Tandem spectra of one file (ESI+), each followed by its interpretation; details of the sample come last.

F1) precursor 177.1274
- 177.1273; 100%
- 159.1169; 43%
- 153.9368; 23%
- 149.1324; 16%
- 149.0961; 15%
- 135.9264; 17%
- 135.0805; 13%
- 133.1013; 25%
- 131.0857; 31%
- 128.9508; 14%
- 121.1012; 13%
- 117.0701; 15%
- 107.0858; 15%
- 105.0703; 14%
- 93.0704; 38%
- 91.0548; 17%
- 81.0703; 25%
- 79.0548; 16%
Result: Ion formula C12H17O+; adduct and structure open. Confidence 1.00. It comes off at 6.1 min.
Annotated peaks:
177.1273 = precursor
159.1169 = C12H15+ loss of H2O
149.1324 = C11H17+ loss of CO
149.0961 = C10H13O+ loss of C2H4
135.0805 = C9H11O+ loss of C3H6
133.1013 = C10H13+ loss of C2H4O
131.0857 = C10H11+ loss of C2H6O
121.1012 = C9H13+ loss of C3H4O
117.0701 = C9H9+ loss of C3H8O
107.0858 = C8H11+ loss of C4H6O
105.0703 = C8H9+ loss of C4H8O
93.0704 = C7H9+ loss of C5H8O
91.0548 = C7H7+ loss of C5H10O
81.0703 = C6H9+ loss of C6H8O
79.0548 = C6H7+ loss of C6H10O

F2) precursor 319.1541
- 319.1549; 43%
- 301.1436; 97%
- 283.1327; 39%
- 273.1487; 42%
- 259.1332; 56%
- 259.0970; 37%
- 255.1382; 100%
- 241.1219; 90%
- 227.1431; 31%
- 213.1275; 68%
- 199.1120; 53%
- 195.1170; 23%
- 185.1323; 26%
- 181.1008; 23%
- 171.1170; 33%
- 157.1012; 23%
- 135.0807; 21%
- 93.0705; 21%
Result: Ion formula C18H23O5+; adduct and structure open. Confidence 1.00. It comes off at 6.3 min.
Annotated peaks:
319.1549 = precursor
301.1436 = C18H21O4+ loss of H2O
273.1487 = C17H21O3+ loss of CH2O2
259.1332 = C16H19O3+ loss of C2H4O2
259.0970 = C15H15O4+ loss of C3H8O
255.1382 = C17H19O2+ loss of CH2O2 + H2O
227.1431 = C16H19O+ loss of C2H4O4
213.1275 = C15H17O+
199.1120 = C14H15O+
195.1170 = C15H15+
185.1323 = C14H17+
181.1008 = C14H13+
171.1170 = C13H15+
157.1012 = C12H13+
135.0807 = C9H11O+
93.0705 = C7H9+

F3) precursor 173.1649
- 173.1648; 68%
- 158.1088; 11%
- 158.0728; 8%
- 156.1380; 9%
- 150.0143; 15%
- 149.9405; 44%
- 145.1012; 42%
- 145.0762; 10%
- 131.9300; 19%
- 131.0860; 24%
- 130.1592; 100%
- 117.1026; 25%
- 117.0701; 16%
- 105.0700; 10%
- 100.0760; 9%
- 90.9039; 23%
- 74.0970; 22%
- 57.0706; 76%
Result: Ion C9H21N2O+, likely [M+H]+ of C9H20N2O; structure open. Confidence 0.96. It comes off at 6.4 min.
Annotated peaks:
173.1648 = precursor
156.1380 = C9H18NO+ loss of NH3
130.1592 = C8H20N+ loss of HNCO
117.1026 = C5H13N2O+ loss of C4H8
100.0760 = C5H10NO+ loss of C4H11N
74.0970 = C4H12N+ loss of C5H9NO
57.0706 = C4H9+
Structure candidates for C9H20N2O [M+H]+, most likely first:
1,1-dibutylurea, CCCCN(CCCC)C(N)=O, p=0.10
none of these, p=0.90

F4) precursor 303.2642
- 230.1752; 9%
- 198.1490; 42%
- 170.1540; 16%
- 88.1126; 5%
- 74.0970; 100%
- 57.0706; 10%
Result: Ion formula C16H35N2O3+; adduct and structure open. Another ion of the same compound would help confirm this. Confidence 0.97. It comes off at 6.4 min.
Annotated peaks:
230.1752 = C12H24NO3+ loss of C4H11N
170.1540 = C10H20NO+
88.1126 = C5H14N+
74.0970 = C4H12N+
57.0706 = C4H9+

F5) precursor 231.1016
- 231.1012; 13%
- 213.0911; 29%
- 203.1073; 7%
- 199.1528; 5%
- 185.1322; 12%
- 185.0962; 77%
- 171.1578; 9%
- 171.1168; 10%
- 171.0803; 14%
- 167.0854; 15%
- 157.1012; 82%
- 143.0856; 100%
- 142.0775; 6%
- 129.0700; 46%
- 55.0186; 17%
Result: Ion formula C14H15O3+; adduct and structure open. Confidence 1.00. It comes off at 6.5 min.
Annotated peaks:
231.1012 = precursor
213.0911 = C14H13O2+ loss of H2O
203.1073 = C13H15O2+ loss of CO
185.0962 = C13H13O+ loss of CH2O2
171.0803 = C12H11O+ loss of C2H4O2
167.0854 = C13H11+ loss of CH2O2 + H2O
157.1012 = C12H13+ loss of C2H2O3
143.0856 = C11H11+ loss of C3H4O3
129.0700 = C10H9+
55.0186 = C3H3O+

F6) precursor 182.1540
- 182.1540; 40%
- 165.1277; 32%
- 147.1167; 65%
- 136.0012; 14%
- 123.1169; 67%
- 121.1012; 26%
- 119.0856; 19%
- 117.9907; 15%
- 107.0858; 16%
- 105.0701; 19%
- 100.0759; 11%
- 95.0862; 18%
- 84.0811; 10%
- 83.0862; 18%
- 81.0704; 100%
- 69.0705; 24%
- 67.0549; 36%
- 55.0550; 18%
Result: Ion formula C11H20NO+; adduct and structure open. Confidence 0.97. It comes off at 6.7 min.
Annotated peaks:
182.1540 = precursor
165.1277 = C11H17O+ loss of NH3
147.1167 = C11H15+ loss of H2O + NH3
123.1169 = C9H15+ loss of C2H5NO
121.1012 = C9H13+ loss of C2H7NO
119.0856 = C9H11+ loss of C2H9NO
107.0858 = C8H11+ loss of C3H9NO
105.0701 = C8H9+ loss of C3H11NO
100.0759 = C5H10NO+ loss of C6H10
95.0862 = C7H11+ loss of C4H9NO
84.0811 = C5H10N+ loss of C6H10O
83.0862 = C6H11+ loss of C5H9NO
81.0704 = C6H9+
69.0705 = C5H9+
67.0549 = C5H7+
55.0550 = C4H7+

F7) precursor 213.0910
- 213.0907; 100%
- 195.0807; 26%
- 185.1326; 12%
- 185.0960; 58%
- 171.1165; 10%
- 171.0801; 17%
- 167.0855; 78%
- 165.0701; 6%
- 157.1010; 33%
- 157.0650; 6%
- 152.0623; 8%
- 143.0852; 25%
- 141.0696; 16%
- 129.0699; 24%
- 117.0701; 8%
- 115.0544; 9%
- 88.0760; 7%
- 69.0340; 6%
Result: Ion formula C14H13O2+; adduct and structure open. Confidence 1.00. It comes off at 6.7 min.
Annotated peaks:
213.0907 = precursor
195.0807 = C14H11O+ loss of H2O
185.0960 = C13H13O+ loss of CO
171.0801 = C12H11O+ loss of C2H2O
167.0855 = C13H11+ loss of CH2O2
165.0701 = C13H9+ loss of CH4O2
157.1010 = C12H13+ loss of C2O2
157.0650 = C11H9O+ loss of C3H4O
152.0623 = C12H8+•
143.0852 = C11H11+ loss of C3H2O2
141.0696 = C11H9+ loss of C3H4O2
129.0699 = C10H9+ loss of C4H4O2
117.0701 = C9H9+ loss of C5H4O2
115.0544 = C9H7+ loss of C5H6O2
69.0340 = C4H5O+

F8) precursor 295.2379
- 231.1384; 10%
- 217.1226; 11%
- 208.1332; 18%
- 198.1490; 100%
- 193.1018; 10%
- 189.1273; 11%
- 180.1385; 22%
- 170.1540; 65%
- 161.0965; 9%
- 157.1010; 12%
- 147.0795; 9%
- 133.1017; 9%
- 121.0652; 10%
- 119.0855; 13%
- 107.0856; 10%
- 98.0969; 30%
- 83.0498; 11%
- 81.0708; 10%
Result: Ion formula C17H31N2O2+; adduct and structure open. Confidence 0.91. It comes off at 6.8 min.
Annotated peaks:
208.1332 = C12H18NO2+ loss of C5H13N
198.1490 = C11H20NO2+ loss of C6H11N
180.1385 = C11H18NO+
170.1540 = C10H20NO+
161.0965 = C11H13O+
157.1010 = C12H13+
133.1017 = C10H13+
121.0652 = C8H9O+
119.0855 = C9H11+
107.0856 = C8H11+
98.0969 = C6H12N+
83.0498 = C5H7O+
81.0708 = C6H9+

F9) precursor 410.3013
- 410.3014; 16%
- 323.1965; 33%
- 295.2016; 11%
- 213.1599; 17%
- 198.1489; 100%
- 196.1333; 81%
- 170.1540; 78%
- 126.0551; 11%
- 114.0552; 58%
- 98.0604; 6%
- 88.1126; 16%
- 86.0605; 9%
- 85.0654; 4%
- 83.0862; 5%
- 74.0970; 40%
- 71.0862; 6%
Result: Tentative composition C22H40N3O4+. Confidence 0.78. It comes off at 6.8 min.
Annotated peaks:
410.3014 = precursor
323.1965 = C17H27N2O4+ loss of C5H13N
295.2016 = C16H27N2O3+
213.1599 = C11H21N2O2+
198.1489 = C11H20NO2+
196.1333 = C11H18NO2+
170.1540 = C10H20NO+
126.0551 = C6H8NO2+
114.0552 = C5H8NO2+
98.0604 = C5H8NO+
88.1126 = C5H14N+
86.0605 = C4H8NO+
85.0654 = C5H9O+
83.0862 = C6H11+
74.0970 = C4H12N+
71.0862 = C5H11+

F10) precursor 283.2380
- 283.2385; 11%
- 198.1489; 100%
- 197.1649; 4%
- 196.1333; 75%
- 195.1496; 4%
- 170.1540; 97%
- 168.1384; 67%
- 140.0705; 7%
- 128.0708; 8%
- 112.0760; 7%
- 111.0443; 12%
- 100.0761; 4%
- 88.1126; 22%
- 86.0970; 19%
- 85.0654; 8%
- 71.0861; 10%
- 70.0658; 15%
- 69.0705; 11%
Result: Ion formula C16H31N2O2+; adduct and structure open. Confidence 0.99. It comes off at 6.9 min.
Annotated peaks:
283.2385 = precursor
198.1489 = C11H20NO2+ loss of C5H11N
197.1649 = C11H21N2O+ loss of C5H10O
196.1333 = C11H18NO2+ loss of C5H13N
195.1496 = C11H19N2O+ loss of C5H12O
170.1540 = C10H20NO+
168.1384 = C10H18NO+
140.0705 = C7H10NO2+
128.0708 = C6H10NO2+
112.0760 = C6H10NO+
111.0443 = C6H7O2+
100.0761 = C5H10NO+
88.1126 = C5H14N+
86.0970 = C5H12N+
85.0654 = C5H9O+
71.0861 = C5H11+
70.0658 = C4H8N+
69.0705 = C5H9+

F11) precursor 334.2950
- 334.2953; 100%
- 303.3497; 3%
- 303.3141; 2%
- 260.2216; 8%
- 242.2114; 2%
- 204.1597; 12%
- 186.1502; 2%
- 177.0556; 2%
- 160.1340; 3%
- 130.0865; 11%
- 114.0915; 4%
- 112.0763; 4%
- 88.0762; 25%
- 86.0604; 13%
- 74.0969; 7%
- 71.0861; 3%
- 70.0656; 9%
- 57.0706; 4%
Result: Ion C18H40NO4+, likely [M+H]+ of C18H39NO4; structure open. Confidence 0.97. It comes off at 6.9 min.
Annotated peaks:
334.2953 = precursor
204.1597 = C10H22NO3+
160.1340 = C8H18NO2+
130.0865 = C6H12NO2+
114.0915 = C6H12NO+
112.0763 = C6H10NO+
88.0762 = C4H10NO+
86.0604 = C4H8NO+
74.0969 = C4H12N+
71.0861 = C5H11+
70.0656 = C4H8N+
57.0706 = C4H9+

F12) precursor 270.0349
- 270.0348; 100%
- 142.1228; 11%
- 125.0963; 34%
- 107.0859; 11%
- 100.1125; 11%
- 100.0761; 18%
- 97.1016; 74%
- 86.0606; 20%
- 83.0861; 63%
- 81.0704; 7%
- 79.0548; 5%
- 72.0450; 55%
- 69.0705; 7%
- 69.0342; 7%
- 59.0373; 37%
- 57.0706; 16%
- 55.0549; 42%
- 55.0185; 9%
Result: Formula C12H12ClNO2S ([M+H]+), rings plus double bonds: 7. No structure assigned. It comes off at 6.9 min.
Annotated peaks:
270.0348 = precursor
107.0859 = C8H11+
100.0761 = C5H10NO+
86.0606 = C4H8NO+
83.0861 = C6H11+
81.0704 = C6H9+
79.0548 = C6H7+
72.0450 = C3H6NO+
69.0705 = C5H9+
69.0342 = C4H5O+
57.0706 = C4H9+
55.0549 = C4H7+
55.0185 = C3H3O+

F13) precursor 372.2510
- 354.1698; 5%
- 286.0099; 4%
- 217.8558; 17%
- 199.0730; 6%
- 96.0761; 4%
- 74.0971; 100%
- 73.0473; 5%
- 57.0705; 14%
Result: Ion C18H39KNO4+, likely [M+K]+ of C18H39NO4; structure open. Another ion of the same compound would help confirm this. Confidence 0.91. It comes off at 7.0 min.
Annotated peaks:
199.0730 = C8H16KO3+
74.0971 = C4H12N+
57.0705 = C4H9+

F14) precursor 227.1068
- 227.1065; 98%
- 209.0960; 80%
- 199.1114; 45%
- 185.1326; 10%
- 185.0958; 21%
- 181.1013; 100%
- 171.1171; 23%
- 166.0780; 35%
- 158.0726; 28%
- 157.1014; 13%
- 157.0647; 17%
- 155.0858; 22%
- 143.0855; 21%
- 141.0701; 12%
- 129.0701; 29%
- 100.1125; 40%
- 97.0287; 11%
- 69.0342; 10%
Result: Ion formula C15H15O2+; adduct and structure open. Confidence 1.00. It comes off at 7.1 min.
Annotated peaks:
227.1065 = precursor
209.0960 = C15H13O+ loss of H2O
199.1114 = C14H15O+ loss of CO
185.0958 = C13H13O+ loss of C2H2O
181.1013 = C14H13+ loss of CH2O2
171.1171 = C13H15+ loss of C2O2
166.0780 = C13H10+•
158.0726 = C11H10O+•
157.1014 = C12H13+ loss of C3H2O2
157.0647 = C11H9O+ loss of C4H6O
155.0858 = C12H11+ loss of C3H4O2
143.0855 = C11H11+ loss of C4H4O2
141.0701 = C11H9+ loss of C4H6O2
129.0701 = C10H9+ loss of C5H6O2
97.0287 = C5H5O2+
69.0342 = C4H5O+

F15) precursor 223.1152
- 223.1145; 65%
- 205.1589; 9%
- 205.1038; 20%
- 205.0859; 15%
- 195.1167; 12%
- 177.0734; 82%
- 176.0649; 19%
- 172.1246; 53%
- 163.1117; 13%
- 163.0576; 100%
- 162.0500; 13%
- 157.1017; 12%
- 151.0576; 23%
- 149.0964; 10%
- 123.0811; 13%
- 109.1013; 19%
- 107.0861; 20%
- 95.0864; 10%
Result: Ion formula C13H19OS+; adduct and structure open. Confidence 0.97. It comes off at 7.1 min.
Annotated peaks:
223.1145 = precursor
177.0734 = C11H13S+ loss of C2H6O
176.0649 = C11H12S+•
172.1246 = C13H16+•
163.1117 = C11H15O+ loss of C2H4S
163.0576 = C10H11S+ loss of C3H8O
162.0500 = C10H10S+•
157.1017 = C12H13+ loss of CH6OS
151.0576 = C9H11S+ loss of C4H8O
149.0964 = C10H13O+ loss of C3H6S
123.0811 = C8H11O+
109.1013 = C8H13+
107.0861 = C8H11+
95.0864 = C7H11+

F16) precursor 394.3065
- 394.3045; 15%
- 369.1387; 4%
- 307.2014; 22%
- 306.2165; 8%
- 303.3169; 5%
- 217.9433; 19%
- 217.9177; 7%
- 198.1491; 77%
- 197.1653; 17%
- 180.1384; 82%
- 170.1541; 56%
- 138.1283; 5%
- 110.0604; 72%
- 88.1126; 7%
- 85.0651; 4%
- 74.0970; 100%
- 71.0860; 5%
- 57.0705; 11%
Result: Ion formula C22H40N3O3+; adduct and structure open. Confidence 0.97. It comes off at 7.2 min.
Annotated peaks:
394.3045 = precursor
198.1491 = C11H20NO2+
197.1653 = C11H21N2O+
180.1384 = C11H18NO+
170.1541 = C10H20NO+
138.1283 = C9H16N+
110.0604 = C6H8NO+
88.1126 = C5H14N+
85.0651 = C5H9O+
74.0970 = C4H12N+
71.0860 = C5H11+
57.0705 = C4H9+

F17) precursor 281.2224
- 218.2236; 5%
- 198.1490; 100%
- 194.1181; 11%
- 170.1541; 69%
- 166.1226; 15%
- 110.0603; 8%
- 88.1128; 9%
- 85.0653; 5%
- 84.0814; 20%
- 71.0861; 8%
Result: Ion formula C16H29N2O2+; adduct and structure open. Confidence 0.99. It comes off at 7.4 min.
Annotated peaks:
198.1490 = C11H20NO2+ loss of C5H9N
194.1181 = C11H16NO2+ loss of C5H13N
170.1541 = C10H20NO+
166.1226 = C10H16NO+
110.0603 = C6H8NO+
88.1128 = C5H14N+
85.0653 = C5H9O+
84.0814 = C5H10N+
71.0861 = C5H11+

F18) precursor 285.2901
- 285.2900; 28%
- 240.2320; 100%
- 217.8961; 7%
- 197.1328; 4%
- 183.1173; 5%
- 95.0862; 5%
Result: Ion C17H37N2O+, likely [M+H]+ of C17H36N2O; structure open. Confidence 0.98. It comes off at 7.4 min.
Annotated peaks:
285.2900 = precursor
240.2320 = C15H30NO+ loss of C2H7N
95.0862 = C7H11+

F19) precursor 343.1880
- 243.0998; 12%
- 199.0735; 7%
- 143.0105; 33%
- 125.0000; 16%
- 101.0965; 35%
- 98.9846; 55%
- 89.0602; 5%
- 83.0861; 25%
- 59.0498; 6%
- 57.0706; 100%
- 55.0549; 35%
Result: Ion C14H32O7P+, likely [M+H]+ of C14H31O7P; structure open. Confidence 0.99. It comes off at 7.4 min.
Annotated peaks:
243.0998 = C8H20O6P+
199.0735 = C6H16O5P+
143.0105 = C2H8O5P+
125.0000 = C2H6O4P+
101.0965 = C6H13O+
98.9846 = H4O4P+
89.0602 = C4H9O2+
83.0861 = C6H11+
59.0498 = C3H7O+
57.0706 = C4H9+
55.0549 = C4H7+
Structure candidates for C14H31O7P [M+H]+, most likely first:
bis(2-butoxyethyl) 2-hydroxyethyl phosphate, CCCCOCCOP(=O)(OCCO)OCCOCCCC, p=0.24
CCCCOCCOCCOP(=O)(O)OCCOCCCC (in silico), p=0.05
none of these, p=0.71

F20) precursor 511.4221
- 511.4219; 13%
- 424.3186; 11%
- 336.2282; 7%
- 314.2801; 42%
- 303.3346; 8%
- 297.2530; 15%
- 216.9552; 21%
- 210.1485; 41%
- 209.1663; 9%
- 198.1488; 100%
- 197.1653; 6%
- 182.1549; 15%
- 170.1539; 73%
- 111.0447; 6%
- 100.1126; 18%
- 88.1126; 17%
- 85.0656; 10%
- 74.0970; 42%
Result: Ion C28H55N4O4+, likely [M+H]+ of C28H54N4O4; structure open. Confidence 0.94. It comes off at 7.5 min.
Annotated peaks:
511.4219 = precursor
424.3186 = C23H42N3O4+ loss of C5H13N
209.1663 = C12H21N2O+
198.1488 = C11H20NO2+
197.1653 = C11H21N2O+
182.1549 = C11H20NO+
170.1539 = C10H20NO+
111.0447 = C6H7O2+
100.1126 = C6H14N+
88.1126 = C5H14N+
85.0656 = C5H9O+
74.0970 = C4H12N+
Structure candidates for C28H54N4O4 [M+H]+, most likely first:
CCCCCNC(=O)CCCCC(=O)NCCCCCCNC(=O)CCCCC(=O)NCCCCC (in silico), p=0.17
none of these, p=0.83

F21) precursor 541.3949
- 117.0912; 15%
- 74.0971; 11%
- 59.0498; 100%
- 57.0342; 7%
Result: PPG (9), C27H56O10, [M+H]+, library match (level 2). SMILES C(C)(COC(C)COC(C)CO)OCC(C)OCC(C)OCC(C)OCC(C)OCC(C)OCC(C)O. It comes off at 7.6 min.
Annotated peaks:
117.0912 = C6H13O2+
59.0498 = C3H7O+
57.0342 = C3H5O+

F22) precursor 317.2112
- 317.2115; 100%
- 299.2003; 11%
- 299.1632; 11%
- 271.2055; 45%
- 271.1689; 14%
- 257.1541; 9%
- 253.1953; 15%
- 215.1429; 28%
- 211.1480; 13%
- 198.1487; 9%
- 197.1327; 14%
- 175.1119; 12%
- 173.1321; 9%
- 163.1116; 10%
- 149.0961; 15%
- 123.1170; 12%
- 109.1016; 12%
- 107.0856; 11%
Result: Ion formula C20H29O3+; adduct and structure open. Confidence 1.00. It comes off at 7.8 min.
Annotated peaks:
317.2115 = precursor
271.2055 = C19H27O+ loss of CH2O2
257.1541 = C17H21O2+ loss of C3H8O
253.1953 = C19H25+ loss of CH2O2 + H2O
215.1429 = C15H19O+
211.1480 = C16H19+
197.1327 = C15H17+
175.1119 = C12H15O+
173.1321 = C13H17+
163.1116 = C11H15O+
149.0961 = C10H13O+
123.1170 = C9H15+
109.1016 = C8H13+
107.0856 = C8H11+
Structure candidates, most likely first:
7-oxo-13-epi-pimara-8,15-dien-18-oic acid, C=CC1(C)CCC2=C(C1)C(=O)CC1C(C)(C(=O)O)CCCC21C as [M+H]+, p=0.07
CC(C)C1(O)C=C2C(=O)CC3C(C)(C(=O)O)CCCC3(C)C2CC1 as [M+H-H2O]+, p=0.06
C=CC1(C)CCC2=C(CCC3C(C)(C(=O)O)CCCC23C)C1=O as [M+H]+, p=0.04
CC(C)C1=CCC2C(=CCC3C(C)(C(=O)O)CCCC23C)C1=O as [M+H]+, p=0.03
none of these, p=0.80

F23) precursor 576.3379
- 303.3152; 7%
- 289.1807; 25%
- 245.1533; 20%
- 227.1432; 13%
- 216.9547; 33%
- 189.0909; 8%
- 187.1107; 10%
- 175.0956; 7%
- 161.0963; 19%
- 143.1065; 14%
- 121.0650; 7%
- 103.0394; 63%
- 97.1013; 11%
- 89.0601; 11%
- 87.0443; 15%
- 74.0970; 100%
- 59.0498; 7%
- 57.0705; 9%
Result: Ion formula C28H50NO11+; adduct and structure open. Confidence 0.95. It comes off at 7.8 min.
Annotated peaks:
289.1807 = C18H25O3+
227.1432 = C16H19O+
189.0909 = C12H13O2+
161.0963 = C11H13O+
143.1065 = C8H15O2+
121.0650 = C8H9O+
103.0394 = C4H7O3+
97.1013 = C7H13+
89.0601 = C4H9O2+
87.0443 = C4H7O2+
59.0498 = C3H7O+
57.0705 = C4H9+

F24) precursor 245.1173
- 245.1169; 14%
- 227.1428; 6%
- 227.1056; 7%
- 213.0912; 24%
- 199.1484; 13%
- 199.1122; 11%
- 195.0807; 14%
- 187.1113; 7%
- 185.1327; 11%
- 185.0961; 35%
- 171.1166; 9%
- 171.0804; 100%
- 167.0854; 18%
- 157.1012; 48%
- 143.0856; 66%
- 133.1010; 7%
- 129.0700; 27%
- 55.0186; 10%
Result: Ion formula C15H17O3+; adduct and structure open. Confidence 1.00. It comes off at 7.8 min.
Annotated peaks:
245.1169 = precursor
213.0912 = C14H13O2+ loss of CH4O
199.1122 = C14H15O+ loss of CH2O2
195.0807 = C14H11O+ loss of CH6O2
187.1113 = C13H15O+ loss of C2H2O2
185.0961 = C13H13O+ loss of C2H4O2
171.1166 = C13H15+ loss of C2H2O3
171.0804 = C12H11O+ loss of C3H6O2
167.0854 = C13H11+ loss of C2H6O3
157.1012 = C12H13+ loss of C3H4O3
143.0856 = C11H11+
133.1010 = C10H13+
129.0700 = C10H9+
55.0186 = C3H3O+

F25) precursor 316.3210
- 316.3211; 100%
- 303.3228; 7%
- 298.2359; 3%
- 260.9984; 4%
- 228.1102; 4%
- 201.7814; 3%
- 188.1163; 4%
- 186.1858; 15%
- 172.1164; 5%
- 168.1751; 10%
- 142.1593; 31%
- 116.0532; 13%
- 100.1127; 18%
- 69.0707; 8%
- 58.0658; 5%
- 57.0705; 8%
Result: Ion formula C19H42NO2+; adduct and structure open. Confidence 0.93. It comes off at 7.8 min.
Annotated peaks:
316.3211 = precursor
186.1858 = C11H24NO+
168.1751 = C11H22N+
142.1593 = C9H20N+
100.1127 = C6H14N+
69.0707 = C5H9+
58.0658 = C3H8N+
57.0705 = C4H9+

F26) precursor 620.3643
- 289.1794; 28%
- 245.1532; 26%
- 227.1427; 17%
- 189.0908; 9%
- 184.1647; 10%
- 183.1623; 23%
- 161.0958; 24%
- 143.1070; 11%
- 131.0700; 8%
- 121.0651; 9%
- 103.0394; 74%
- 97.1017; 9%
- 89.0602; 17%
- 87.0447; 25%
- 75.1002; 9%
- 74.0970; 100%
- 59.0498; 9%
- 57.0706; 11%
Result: Ion formula C30H54NO12+; adduct and structure open. Confidence 0.99. It comes off at 7.9 min.
Annotated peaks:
227.1427 = C16H19O+
189.0908 = C12H13O2+
161.0958 = C11H13O+
143.1070 = C8H15O2+
131.0700 = C6H11O3+
121.0651 = C8H9O+
103.0394 = C4H7O3+
97.1017 = C7H13+
89.0602 = C4H9O2+
87.0447 = C4H7O2+
59.0498 = C3H7O+
57.0706 = C4H9+

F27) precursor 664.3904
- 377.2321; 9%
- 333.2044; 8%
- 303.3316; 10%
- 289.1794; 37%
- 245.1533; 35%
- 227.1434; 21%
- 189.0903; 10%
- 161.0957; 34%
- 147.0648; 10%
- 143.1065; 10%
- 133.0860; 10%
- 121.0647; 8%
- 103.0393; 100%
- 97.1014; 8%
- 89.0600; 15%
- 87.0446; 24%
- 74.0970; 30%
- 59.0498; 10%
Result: Ion formula C32H58NO13+; adduct and structure open. Confidence 0.99. It comes off at 7.9 min.
Annotated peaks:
245.1533 = C16H21O2+
227.1434 = C16H19O+
161.0957 = C11H13O+
147.0648 = C6H11O4+
143.1065 = C8H15O2+
133.0860 = C6H13O3+
121.0647 = C8H9O+
103.0393 = C4H7O3+
97.1014 = C7H13+
89.0600 = C4H9O2+
87.0446 = C4H7O2+
59.0498 = C3H7O+

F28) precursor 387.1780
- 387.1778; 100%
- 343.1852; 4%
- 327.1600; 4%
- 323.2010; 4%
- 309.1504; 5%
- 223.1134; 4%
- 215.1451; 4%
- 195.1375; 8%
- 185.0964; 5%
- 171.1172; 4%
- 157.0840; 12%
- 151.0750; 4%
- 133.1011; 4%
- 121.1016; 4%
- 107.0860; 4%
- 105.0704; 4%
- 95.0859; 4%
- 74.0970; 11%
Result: Ion formula C20H28NaO6+; adduct and structure open. Confidence 0.92. It comes off at 7.9 min.
Annotated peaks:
387.1778 = precursor
327.1600 = C20H23O4+ loss of H5NaO2
309.1504 = C20H21O3+ loss of H7NaO3
185.0964 = C13H13O+
171.1172 = C13H15+
157.0840 = C6H14NaO3+
151.0750 = C9H11O2+
133.1011 = C10H13+
121.1016 = C9H13+
107.0860 = C8H11+
105.0704 = C8H9+
95.0859 = C7H11+

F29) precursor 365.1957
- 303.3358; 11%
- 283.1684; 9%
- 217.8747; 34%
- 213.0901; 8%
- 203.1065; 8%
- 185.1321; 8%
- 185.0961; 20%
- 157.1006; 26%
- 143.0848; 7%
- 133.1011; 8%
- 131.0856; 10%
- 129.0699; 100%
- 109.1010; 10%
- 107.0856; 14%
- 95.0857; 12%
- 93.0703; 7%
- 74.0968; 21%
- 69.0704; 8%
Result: Ion formula C20H29O6+; adduct and structure open. Confidence 0.99. It comes off at 7.9 min.
Annotated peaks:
203.1065 = C13H15O2+
185.1321 = C14H17+
185.0961 = C13H13O+
133.1011 = C10H13+
131.0856 = C10H11+
129.0699 = C10H9+
109.1010 = C8H13+
107.0856 = C8H11+
95.0857 = C7H11+
93.0703 = C7H9+
69.0704 = C5H9+

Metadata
Source given for the study: environmental samples
Acquired on: Q Exactive HF
Preparation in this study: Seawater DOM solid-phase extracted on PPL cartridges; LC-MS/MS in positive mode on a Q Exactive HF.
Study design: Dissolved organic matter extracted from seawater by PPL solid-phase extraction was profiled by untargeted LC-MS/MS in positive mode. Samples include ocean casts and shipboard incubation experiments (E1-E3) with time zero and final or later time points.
Run details: method: LC-MS/MS positive mode, Q Exactive HF; setting: incubation experiment E3; material: seawater dissolved organic matter; extract: PPL solid-phase extraction
Data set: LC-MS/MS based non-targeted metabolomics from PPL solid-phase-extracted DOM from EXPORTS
